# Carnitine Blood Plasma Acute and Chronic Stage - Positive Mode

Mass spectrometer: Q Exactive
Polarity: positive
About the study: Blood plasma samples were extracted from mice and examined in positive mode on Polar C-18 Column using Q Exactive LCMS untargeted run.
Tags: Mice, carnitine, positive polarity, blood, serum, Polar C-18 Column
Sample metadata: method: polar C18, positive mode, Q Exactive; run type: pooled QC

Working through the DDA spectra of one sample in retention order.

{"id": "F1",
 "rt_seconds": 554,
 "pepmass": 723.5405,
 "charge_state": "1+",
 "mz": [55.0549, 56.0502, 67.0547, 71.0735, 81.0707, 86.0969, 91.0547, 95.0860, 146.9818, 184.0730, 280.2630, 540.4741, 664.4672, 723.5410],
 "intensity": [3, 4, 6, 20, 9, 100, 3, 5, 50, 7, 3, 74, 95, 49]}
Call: Likely formula C39H77N2O6P ([M+Na]+, ion C39H77N2NaO6P+).
Peak formulas, by exact mass: 723.5410 C39H77N2NaO6P+ precursor; 664.4672 C36H68NNaO6P+ (C3H9N lost); 540.4741 C34H63NNaO2+; 146.9818 C2H5NaO4P+; 95.0860 C7H11+; 86.0969 C5H12N+; 81.0707 C6H9+; 67.0547 C5H7+; 56.0502 C3H6N+

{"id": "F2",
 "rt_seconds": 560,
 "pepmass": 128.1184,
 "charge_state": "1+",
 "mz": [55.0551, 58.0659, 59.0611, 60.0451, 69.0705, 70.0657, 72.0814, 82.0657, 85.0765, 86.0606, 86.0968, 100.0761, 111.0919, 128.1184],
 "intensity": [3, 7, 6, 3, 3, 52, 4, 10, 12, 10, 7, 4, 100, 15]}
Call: Likely formula C6H13N3 ([M+H]+, ion C6H14N3+).
Peak formulas, by exact mass: 128.1184 C6H14N3+ precursor; 111.0919 C6H11N2+ (NH3 lost); 86.0968 C5H12N+ (CH2N2 lost); 85.0765 C4H9N2+ (C2H5N lost); 82.0657 C5H8N+ (CH6N2 lost); 72.0814 C4H10N+ (C2H4N2 lost); 70.0657 C4H8N+ (C2H6N2 lost); 59.0611 C2H7N2+ (C4H7N lost); 58.0659 C3H8N+ (C3H6N2 lost)
Candidates for C6H13N3 [M+H]+, with the chance of each: 2-(2-methyl-4,5-dihydroimidazol-1-yl)ethanamine, CC1=NCCN1CCN, p=0.23; (2-methyl-1,4,5,6-tetrahydropyrimidin-6-yl)methanamine, CC1=NCCC(CN)N1, p=0.06; 2,6-dimethyl-1,4,5,6-tetrahydropyrimidin-4-amine, CC1=NC(N)CC(C)N1, p=0.04; other, p=0.67

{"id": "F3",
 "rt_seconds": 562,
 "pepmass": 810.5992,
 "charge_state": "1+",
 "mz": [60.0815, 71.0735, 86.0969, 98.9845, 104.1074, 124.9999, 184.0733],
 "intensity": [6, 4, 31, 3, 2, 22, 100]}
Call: Fragments are those of a phosphatidylcholine. Mass fits PC 38:4, C46H84NO8P, as [M+H]+.
Peak formulas, by exact mass: 184.0733 C5H15NO4P+; 124.9999 C2H6O4P+; 86.0969 C5H12N+; 60.0815 C3H10N+

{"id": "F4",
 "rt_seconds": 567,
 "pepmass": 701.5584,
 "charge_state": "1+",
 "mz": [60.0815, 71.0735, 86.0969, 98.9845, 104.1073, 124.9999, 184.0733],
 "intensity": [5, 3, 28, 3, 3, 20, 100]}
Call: Level 3: SM 34:2;O2 | C39H77N2O6P | [M+H]+.
Peak formulas, by exact mass: 184.0733 C5H15NO4P+; 124.9999 C2H6O4P+; 86.0969 C5H12N+; 60.0815 C3H10N+

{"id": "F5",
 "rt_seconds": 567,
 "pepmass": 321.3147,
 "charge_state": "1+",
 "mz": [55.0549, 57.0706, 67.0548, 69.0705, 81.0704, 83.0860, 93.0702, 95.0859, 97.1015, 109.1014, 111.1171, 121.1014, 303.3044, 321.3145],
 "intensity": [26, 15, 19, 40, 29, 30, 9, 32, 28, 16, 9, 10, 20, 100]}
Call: Ion formula C22H41O+; adduct and structure open. Likely class: Fatty Acyls.
Peak formulas, by exact mass: 321.3145 C22H41O+ precursor; 303.3044 C22H39+ (H2O lost); 121.1014 C9H13+; 111.1171 C8H15+; 109.1014 C8H13+; 97.1015 C7H13+; 95.0859 C7H11+; 93.0702 C7H9+; 83.0860 C6H11+; 81.0704 C6H9+; 69.0705 C5H9+; 67.0548 C5H7+; 57.0706 C4H9+; 55.0549 C4H7+

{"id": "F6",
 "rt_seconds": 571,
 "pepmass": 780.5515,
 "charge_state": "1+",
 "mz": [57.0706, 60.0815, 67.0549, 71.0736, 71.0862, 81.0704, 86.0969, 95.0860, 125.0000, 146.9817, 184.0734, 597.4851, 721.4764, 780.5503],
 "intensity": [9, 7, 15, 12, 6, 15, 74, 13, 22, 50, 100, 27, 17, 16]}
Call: Ion formula C42H80NNaO8P+; adduct and structure open. Likely class: Glycerophospholipids. Another ion of the same compound would help confirm this.
Peak formulas, by exact mass: 780.5503 C42H80NNaO8P+ precursor; 721.4764 C39H71NaO8P+ (C3H9N lost); 146.9817 C2H5NaO4P+; 95.0860 C7H11+; 86.0969 C5H12N+; 81.0704 C6H9+; 71.0862 C5H11+; 67.0549 C5H7+; 60.0815 C3H10N+; 57.0706 C4H9+

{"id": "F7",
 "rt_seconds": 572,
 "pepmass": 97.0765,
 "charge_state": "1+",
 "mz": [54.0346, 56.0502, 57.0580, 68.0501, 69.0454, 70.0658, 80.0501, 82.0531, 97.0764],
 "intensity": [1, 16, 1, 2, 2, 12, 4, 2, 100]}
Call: Ion formula C5H9N2+; adduct and structure open.
Peak formulas, by exact mass: 97.0764 C5H9N2+ precursor; 80.0501 C5H6N+ (NH3 lost); 70.0658 C4H8N+ (HCN lost); 69.0454 C3H5N2+ (C2H4 lost); 68.0501 C4H6N+ (CH3N lost); 56.0502 C3H6N+ (C2H3N lost); 54.0346 C3H4N+ (C2H5N lost)

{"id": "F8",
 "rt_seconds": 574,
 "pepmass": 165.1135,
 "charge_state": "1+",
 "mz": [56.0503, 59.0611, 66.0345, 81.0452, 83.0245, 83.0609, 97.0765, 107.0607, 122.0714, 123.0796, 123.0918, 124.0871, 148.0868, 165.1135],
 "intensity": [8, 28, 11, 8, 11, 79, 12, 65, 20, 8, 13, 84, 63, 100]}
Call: Ion formula C8H13N4+; adduct and structure open.
Peak formulas, by exact mass: 165.1135 C8H13N4+ precursor; 148.0868 C8H10N3+ (NH3 lost); 124.0871 C6H10N3+ (C2H3N lost); 123.0918 C7H11N2+ (CH2N2 lost); 122.0714 C6H8N3+ (C2H5N lost); 107.0607 C6H7N2+ (C2H6N2 lost); 97.0765 C5H9N2+ (C3H4N2 lost); 83.0609 C4H7N2+ (C4H6N2 lost); 81.0452 C4H5N2+ (C4H8N2 lost); 66.0345 C4H4N+ (C4H9N3 lost); 59.0611 C2H7N2+; 56.0503 C3H6N+

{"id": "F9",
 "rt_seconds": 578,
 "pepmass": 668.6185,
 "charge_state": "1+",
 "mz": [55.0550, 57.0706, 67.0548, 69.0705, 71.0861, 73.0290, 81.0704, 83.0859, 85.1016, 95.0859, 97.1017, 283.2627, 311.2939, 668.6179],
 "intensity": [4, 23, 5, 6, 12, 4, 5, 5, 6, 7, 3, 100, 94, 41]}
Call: Best ion formula, uncertain: C41H82NO5+.
Peak formulas, by exact mass: 668.6179 C41H82NO5+ precursor; 311.2939 C20H39O2+; 283.2627 C18H35O2+; 95.0859 C7H11+; 85.1016 C6H13+; 83.0859 C6H11+; 81.0704 C6H9+; 71.0861 C5H11+; 69.0705 C5H9+; 67.0548 C5H7+; 57.0706 C4H9+

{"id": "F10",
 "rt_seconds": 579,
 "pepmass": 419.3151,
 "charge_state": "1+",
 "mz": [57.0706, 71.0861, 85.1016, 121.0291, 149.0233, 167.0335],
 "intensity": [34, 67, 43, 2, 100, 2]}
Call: Precursor ion composition C26H43O4+; no structure assigned.
Peak formulas, by exact mass: 149.0233 C8H5O3+; 85.1016 C6H13+; 71.0861 C5H11+; 57.0706 C4H9+

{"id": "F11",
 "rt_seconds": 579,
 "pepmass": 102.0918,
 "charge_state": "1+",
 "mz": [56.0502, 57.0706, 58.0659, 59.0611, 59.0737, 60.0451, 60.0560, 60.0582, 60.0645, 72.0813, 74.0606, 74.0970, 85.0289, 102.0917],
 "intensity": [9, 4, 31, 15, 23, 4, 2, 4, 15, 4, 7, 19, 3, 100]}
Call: Ion formula C5H12NO+; adduct and structure open.
Peak formulas, by exact mass: 102.0917 C5H12NO+ precursor; 74.0970 C4H12N+ (CO lost); 74.0606 C3H8NO+ (C2H4 lost); 72.0813 C4H10N+ (CH2O lost); 60.0451 C2H6NO+ (C3H6 lost); 58.0659 C3H8N+ (C2H4O lost); 57.0706 C4H9+ (CH3NO lost); 56.0502 C3H6N+ (C2H6O lost)

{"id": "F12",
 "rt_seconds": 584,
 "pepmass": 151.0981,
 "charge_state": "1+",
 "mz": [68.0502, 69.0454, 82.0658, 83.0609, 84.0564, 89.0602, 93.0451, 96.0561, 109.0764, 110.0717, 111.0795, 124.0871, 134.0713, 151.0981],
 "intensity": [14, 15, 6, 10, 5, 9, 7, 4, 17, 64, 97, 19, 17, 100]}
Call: Ion formula C7H11N4+; adduct and structure open.
Peak formulas, by exact mass: 151.0981 C7H11N4+ precursor; 134.0713 C7H8N3+ (NH3 lost); 124.0871 C6H10N3+ (HCN lost); 110.0717 C5H8N3+ (C2H3N lost); 109.0764 C6H9N2+ (CH2N2 lost); 96.0561 C4H6N3+ (C3H5N lost); 93.0451 C5H5N2+ (C2H6N2 lost); 84.0564 C3H6N3+ (C4H5N lost); 83.0609 C4H7N2+ (C3H4N2 lost); 82.0658 C5H8N+ (C2H3N3 lost); 69.0454 C3H5N2+ (C4H6N2 lost); 68.0502 C4H6N+ (C3H5N3 lost)

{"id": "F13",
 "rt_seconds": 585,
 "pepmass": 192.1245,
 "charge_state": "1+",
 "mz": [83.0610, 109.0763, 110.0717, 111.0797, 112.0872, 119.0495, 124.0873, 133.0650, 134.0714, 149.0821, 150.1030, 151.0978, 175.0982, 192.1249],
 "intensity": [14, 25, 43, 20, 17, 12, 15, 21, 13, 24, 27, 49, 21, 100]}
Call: Ion formula C9H14N5+; adduct and structure open.
Peak formulas, by exact mass: 192.1249 C9H14N5+ precursor; 175.0982 C9H11N4+ (NH3 lost); 151.0978 C7H11N4+ (C2H3N lost); 150.1030 C8H12N3+ (CH2N2 lost); 149.0821 C7H9N4+ (C2H5N lost); 134.0714 C7H8N3+ (C2H6N2 lost); 124.0873 C6H10N3+ (C3H4N2 lost); 112.0872 C5H10N3+ (C4H4N2 lost); 110.0717 C5H8N3+ (C4H6N2 lost); 109.0763 C6H9N2+ (C3H5N3 lost); 83.0610 C4H7N2+

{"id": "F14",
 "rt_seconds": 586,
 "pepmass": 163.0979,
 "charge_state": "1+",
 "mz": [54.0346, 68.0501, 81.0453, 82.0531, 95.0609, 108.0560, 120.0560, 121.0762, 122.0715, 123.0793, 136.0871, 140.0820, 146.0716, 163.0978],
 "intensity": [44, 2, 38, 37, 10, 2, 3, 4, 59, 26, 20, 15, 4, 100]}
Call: Ion formula C8H11N4+; adduct and structure open.
Peak formulas, by exact mass: 163.0978 C8H11N4+ precursor; 146.0716 C8H8N3+ (NH3 lost); 136.0871 C7H10N3+ (HCN lost); 123.0793 C6H9N3+•; 122.0715 C6H8N3+ (C2H3N lost); 121.0762 C7H9N2+ (CH2N2 lost); 120.0560 C6H6N3+ (C2H5N lost); 95.0609 C5H7N2+ (C3H4N2 lost); 81.0453 C4H5N2+ (C4H6N2 lost); 54.0346 C3H4N+

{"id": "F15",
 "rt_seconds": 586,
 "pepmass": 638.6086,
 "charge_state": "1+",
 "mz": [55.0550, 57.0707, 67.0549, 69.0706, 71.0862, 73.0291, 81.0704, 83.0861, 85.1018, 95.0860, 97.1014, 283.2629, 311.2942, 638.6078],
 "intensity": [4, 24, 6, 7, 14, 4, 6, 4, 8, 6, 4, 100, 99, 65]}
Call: Ion formula C40H80NO4+; adduct and structure open.
Peak formulas, by exact mass: 638.6078 C40H80NO4+ precursor; 311.2942 C20H39O2+; 283.2629 C18H35O2+; 95.0860 C7H11+; 85.1018 C6H13+; 83.0861 C6H11+; 81.0704 C6H9+; 73.0291 C3H5O2+; 71.0862 C5H11+; 69.0706 C5H9+; 67.0549 C5H7+; 57.0707 C4H9+; 55.0550 C4H7+

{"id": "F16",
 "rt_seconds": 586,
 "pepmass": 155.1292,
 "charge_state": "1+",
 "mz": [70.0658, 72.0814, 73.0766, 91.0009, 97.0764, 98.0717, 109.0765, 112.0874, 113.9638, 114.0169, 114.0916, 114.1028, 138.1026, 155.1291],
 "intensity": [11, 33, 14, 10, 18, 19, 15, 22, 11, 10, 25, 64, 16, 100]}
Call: Ion formula C7H15N4+; adduct and structure open.
Peak formulas, by exact mass: 155.1291 C7H15N4+ precursor; 138.1026 C7H12N3+ (NH3 lost); 114.1028 C5H12N3+ (C2H3N lost); 112.0874 C5H10N3+ (C2H5N lost); 109.0765 C6H9N2+ (CH6N2 lost); 98.0717 C4H8N3+ (C3H7N lost); 97.0764 C5H9N2+ (C2H6N2 lost); 73.0766 C3H9N2+ (C4H6N2 lost); 72.0814 C4H10N+ (C3H5N3 lost); 70.0658 C4H8N+ (C3H7N3 lost)

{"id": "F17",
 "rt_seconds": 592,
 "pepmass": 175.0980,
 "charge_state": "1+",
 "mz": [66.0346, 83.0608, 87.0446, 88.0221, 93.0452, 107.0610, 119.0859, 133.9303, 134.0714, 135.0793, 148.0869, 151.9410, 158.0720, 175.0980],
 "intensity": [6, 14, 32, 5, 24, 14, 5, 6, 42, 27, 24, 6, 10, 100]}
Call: Ion formula C9H11N4+; adduct and structure open.
Peak formulas, by exact mass: 175.0980 C9H11N4+ precursor; 158.0720 C9H8N3+ (NH3 lost); 148.0869 C8H10N3+ (HCN lost); 135.0793 C7H9N3+•; 134.0714 C7H8N3+ (C2H3N lost); 107.0610 C6H7N2+ (C3H4N2 lost); 93.0452 C5H5N2+ (C4H6N2 lost); 83.0608 C4H7N2+ (C5H4N2 lost); 66.0346 C4H4N+

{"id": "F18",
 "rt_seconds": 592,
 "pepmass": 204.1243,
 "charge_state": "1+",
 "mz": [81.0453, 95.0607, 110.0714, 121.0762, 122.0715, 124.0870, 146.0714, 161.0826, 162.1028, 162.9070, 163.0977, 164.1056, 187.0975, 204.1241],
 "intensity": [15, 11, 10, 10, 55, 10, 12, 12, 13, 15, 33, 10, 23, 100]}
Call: Ion formula C10H14N5+; adduct and structure open.
Peak formulas, by exact mass: 204.1241 C10H14N5+ precursor; 187.0975 C10H11N4+ (NH3 lost); 164.1056 C8H12N4+•; 163.0977 C8H11N4+ (C2H3N lost); 162.1028 C9H12N3+ (CH2N2 lost); 161.0826 C8H9N4+ (C2H5N lost); 146.0714 C8H8N3+ (C2H6N2 lost); 124.0870 C6H10N3+ (C4H4N2 lost); 122.0715 C6H8N3+ (C4H6N2 lost); 121.0762 C7H9N2+ (C3H5N3 lost); 110.0714 C5H8N3+ (C5H6N2 lost); 95.0607 C5H7N2+; 81.0453 C4H5N2+

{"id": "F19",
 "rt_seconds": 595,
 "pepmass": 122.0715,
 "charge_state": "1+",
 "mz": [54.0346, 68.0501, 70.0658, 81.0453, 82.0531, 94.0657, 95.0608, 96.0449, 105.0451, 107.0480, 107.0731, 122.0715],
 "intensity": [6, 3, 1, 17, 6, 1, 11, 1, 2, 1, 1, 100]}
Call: Ion formula C6H8N3+; adduct and structure open.
Peak formulas, by exact mass: 122.0715 C6H8N3+ precursor; 105.0451 C6H5N2+ (NH3 lost); 95.0608 C5H7N2+ (HCN lost); 81.0453 C4H5N2+ (C2H3N lost); 68.0501 C4H6N+ (C2H2N2 lost); 54.0346 C3H4N+ (C3H4N2 lost)

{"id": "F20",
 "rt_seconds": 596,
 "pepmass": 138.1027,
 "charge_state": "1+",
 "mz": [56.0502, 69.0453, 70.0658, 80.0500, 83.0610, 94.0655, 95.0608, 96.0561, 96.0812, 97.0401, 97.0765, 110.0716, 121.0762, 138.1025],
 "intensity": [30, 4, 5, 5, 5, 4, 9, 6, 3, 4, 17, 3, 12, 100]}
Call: Ion formula C7H12N3+; adduct and structure open.
Peak formulas, by exact mass: 138.1025 C7H12N3+ precursor; 121.0762 C7H9N2+ (NH3 lost); 110.0716 C5H8N3+ (C2H4 lost); 97.0765 C5H9N2+ (C2H3N lost); 96.0812 C6H10N+ (CH2N2 lost); 96.0561 C4H6N3+ (C3H6 lost); 95.0608 C5H7N2+ (C2H5N lost); 94.0655 C6H8N+ (CH4N2 lost); 83.0610 C4H7N2+ (C3H5N lost); 80.0500 C5H6N+ (C2H6N2 lost); 70.0658 C4H8N+ (C3H4N2 lost); 69.0453 C3H5N2+ (C4H7N lost); 56.0502 C3H6N+ (C4H6N2 lost)

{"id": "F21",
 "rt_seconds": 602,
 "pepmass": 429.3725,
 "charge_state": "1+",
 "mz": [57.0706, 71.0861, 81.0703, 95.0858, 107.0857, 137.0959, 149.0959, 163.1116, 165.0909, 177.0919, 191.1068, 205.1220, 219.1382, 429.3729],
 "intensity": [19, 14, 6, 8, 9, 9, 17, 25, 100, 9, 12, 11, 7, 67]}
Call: Ion formula C29H49O2+; adduct and structure open. Likely class: Prenol lipids.
Peak formulas, by exact mass: 429.3729 C29H49O2+ precursor; 219.1382 C14H19O2+; 205.1220 C13H17O2+; 191.1068 C12H15O2+; 177.0919 C11H13O2+; 165.0909 C10H13O2+; 163.1116 C11H15O+; 149.0959 C10H13O+; 137.0959 C9H13O+; 107.0857 C8H11+; 95.0858 C7H11+; 81.0703 C6H9+; 71.0861 C5H11+; 57.0706 C4H9+
Candidates for C29H48O2 [M+H]+, with the chance of each: Cc1c(C)c2c(c(C)c1O)CCC(C)(C=CCC(C)CCCC(C)CCCC(C)C)O2, p=0.26; other, p=0.74

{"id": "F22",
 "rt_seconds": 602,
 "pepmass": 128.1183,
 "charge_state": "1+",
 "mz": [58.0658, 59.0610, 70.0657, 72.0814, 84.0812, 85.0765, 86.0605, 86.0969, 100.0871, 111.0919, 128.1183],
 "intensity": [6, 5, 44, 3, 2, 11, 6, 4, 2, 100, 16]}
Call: Ion formula C6H14N3+; adduct and structure open.
Peak formulas, by exact mass: 128.1183 C6H14N3+ precursor; 111.0919 C6H11N2+ (NH3 lost); 86.0969 C5H12N+ (CH2N2 lost); 85.0765 C4H9N2+ (C2H5N lost); 70.0657 C4H8N+ (C2H6N2 lost); 59.0610 C2H7N2+ (C4H7N lost); 58.0658 C3H8N+ (C3H6N2 lost)
Candidates for C6H13N3 [M+H]+, with the chance of each: 2-(2-methyl-4,5-dihydroimidazol-1-yl)ethanamine, CC1=NCCN1CCN, p=0.10; other, p=0.90

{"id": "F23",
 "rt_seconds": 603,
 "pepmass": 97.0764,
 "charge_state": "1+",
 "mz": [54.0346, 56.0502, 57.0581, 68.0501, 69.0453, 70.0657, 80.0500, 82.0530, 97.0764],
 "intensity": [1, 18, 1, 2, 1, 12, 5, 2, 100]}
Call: Ion formula C5H9N2+; adduct and structure open.
Peak formulas, by exact mass: 97.0764 C5H9N2+ precursor; 80.0500 C5H6N+ (NH3 lost); 70.0657 C4H8N+ (HCN lost); 69.0453 C3H5N2+ (C2H4 lost); 68.0501 C4H6N+ (CH3N lost); 56.0502 C3H6N+ (C2H3N lost); 54.0346 C3H4N+ (C2H5N lost)

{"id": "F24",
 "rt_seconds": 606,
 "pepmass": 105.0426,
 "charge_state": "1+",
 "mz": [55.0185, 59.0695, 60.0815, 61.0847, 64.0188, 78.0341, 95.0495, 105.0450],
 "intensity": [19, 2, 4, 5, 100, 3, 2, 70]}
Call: Ion formula C6H5N2+; adduct and structure open.
Peak formulas, by exact mass: 105.0450 C6H5N2+ precursor; 64.0188 C4H2N+ (C2H3N lost)

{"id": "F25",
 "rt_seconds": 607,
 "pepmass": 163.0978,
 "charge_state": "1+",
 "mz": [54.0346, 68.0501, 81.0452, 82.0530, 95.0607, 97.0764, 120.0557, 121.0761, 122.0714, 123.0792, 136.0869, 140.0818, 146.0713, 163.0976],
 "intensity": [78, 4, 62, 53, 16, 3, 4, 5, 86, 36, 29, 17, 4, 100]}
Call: Ion formula C8H11N4+; adduct and structure open.
Peak formulas, by exact mass: 163.0976 C8H11N4+ precursor; 146.0713 C8H8N3+ (NH3 lost); 136.0869 C7H10N3+ (HCN lost); 123.0792 C6H9N3+•; 122.0714 C6H8N3+ (C2H3N lost); 121.0761 C7H9N2+ (CH2N2 lost); 120.0557 C6H6N3+ (C2H5N lost); 95.0607 C5H7N2+ (C3H4N2 lost); 81.0452 C4H5N2+ (C4H6N2 lost); 68.0501 C4H6N+ (C4H5N3 lost); 54.0346 C3H4N+

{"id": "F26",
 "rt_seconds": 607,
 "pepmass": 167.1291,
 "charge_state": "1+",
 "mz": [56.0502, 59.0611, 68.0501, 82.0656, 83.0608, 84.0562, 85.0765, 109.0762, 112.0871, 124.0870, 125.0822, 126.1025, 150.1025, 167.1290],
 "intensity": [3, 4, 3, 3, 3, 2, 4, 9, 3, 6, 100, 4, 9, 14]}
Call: Ion formula C8H15N4+; adduct and structure open.
Peak formulas, by exact mass: 167.1290 C8H15N4+ precursor; 150.1025 C8H12N3+ (NH3 lost); 125.0822 C5H9N4+ (C3H6 lost); 124.0870 C6H10N3+ (C2H5N lost); 109.0762 C6H9N2+ (C2H6N2 lost); 59.0611 C2H7N2+

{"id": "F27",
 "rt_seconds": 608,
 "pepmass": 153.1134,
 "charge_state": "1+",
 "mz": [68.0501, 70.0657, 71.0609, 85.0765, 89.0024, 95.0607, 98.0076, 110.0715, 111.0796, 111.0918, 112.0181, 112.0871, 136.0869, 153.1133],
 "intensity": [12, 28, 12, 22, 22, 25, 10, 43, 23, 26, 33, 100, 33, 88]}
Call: Ion formula C7H13N4+; adduct and structure open.
Peak formulas, by exact mass: 153.1133 C7H13N4+ precursor; 136.0869 C7H10N3+ (NH3 lost); 112.0871 C5H10N3+ (C2H3N lost); 111.0918 C6H11N2+ (CH2N2 lost); 110.0715 C5H8N3+ (C2H5N lost); 95.0607 C5H7N2+ (C2H6N2 lost); 85.0765 C4H9N2+ (C3H4N2 lost); 71.0609 C3H7N2+ (C4H6N2 lost); 70.0657 C4H8N+ (C3H5N3 lost); 68.0501 C4H6N+ (C3H7N3 lost)

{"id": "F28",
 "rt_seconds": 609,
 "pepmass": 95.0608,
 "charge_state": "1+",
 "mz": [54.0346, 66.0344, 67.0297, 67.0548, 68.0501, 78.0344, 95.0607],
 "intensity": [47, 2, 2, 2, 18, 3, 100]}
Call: Ion formula C5H7N2+; adduct and structure open.
Peak formulas, by exact mass: 95.0607 C5H7N2+ precursor; 78.0344 C5H4N+ (NH3 lost); 68.0501 C4H6N+ (HCN lost); 54.0346 C3H4N+ (C2H3N lost)

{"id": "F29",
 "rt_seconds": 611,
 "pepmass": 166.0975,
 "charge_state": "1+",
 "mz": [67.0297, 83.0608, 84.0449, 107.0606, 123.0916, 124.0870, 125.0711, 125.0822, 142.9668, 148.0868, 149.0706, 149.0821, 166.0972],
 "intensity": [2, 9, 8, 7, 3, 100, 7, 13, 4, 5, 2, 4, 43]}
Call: Ion formula C8H12N3O+; adduct and structure open.
Peak formulas, by exact mass: 166.0972 C8H12N3O+ precursor; 148.0868 C8H10N3+ (H2O lost); 125.0711 C6H9N2O+ (C2H3N lost); 124.0870 C6H10N3+ (C2H2O lost); 107.0606 C6H7N2+ (C2H5NO lost); 84.0449 C4H6NO+ (C4H6N2 lost); 83.0608 C4H7N2+ (C4H5NO lost)

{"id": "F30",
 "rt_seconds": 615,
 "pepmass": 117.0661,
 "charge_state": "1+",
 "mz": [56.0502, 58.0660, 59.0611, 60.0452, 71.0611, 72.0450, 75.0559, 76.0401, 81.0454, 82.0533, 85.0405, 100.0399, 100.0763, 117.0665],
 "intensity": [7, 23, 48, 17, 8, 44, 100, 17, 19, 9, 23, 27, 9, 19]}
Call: Likely formula C4H8N2O2 ([M+H]+, ion C4H9N2O2+).
Peak formulas, by exact mass: 117.0665 C4H9N2O2+ precursor; 100.0399 C4H6NO2+ (NH3 lost); 85.0405 C3H5N2O+ (CH4O lost); 81.0454 C4H5N2+ (2 H2O lost); 76.0401 C2H6NO2+ (C2H3N lost); 75.0559 C2H7N2O+ (C2H2O lost); 72.0450 C3H6NO+ (CH3NO lost); 71.0611 C3H7N2+ (CH2O2 lost); 60.0452 C2H6NO+ (C2H3NO lost); 59.0611 C2H7N2+ (C2H2O2 lost); 58.0660 C3H8N+ (CHNO2 lost); 56.0502 C3H6N+ (CH3NO2 lost)
Candidates for C4H8N2O2 [M+H]+, with the chance of each: CC(=O)NNC(C)=O, p=0.14; N-Acetylglycinamide, CC(=O)NCC(N)=O, p=0.04; other, p=0.82
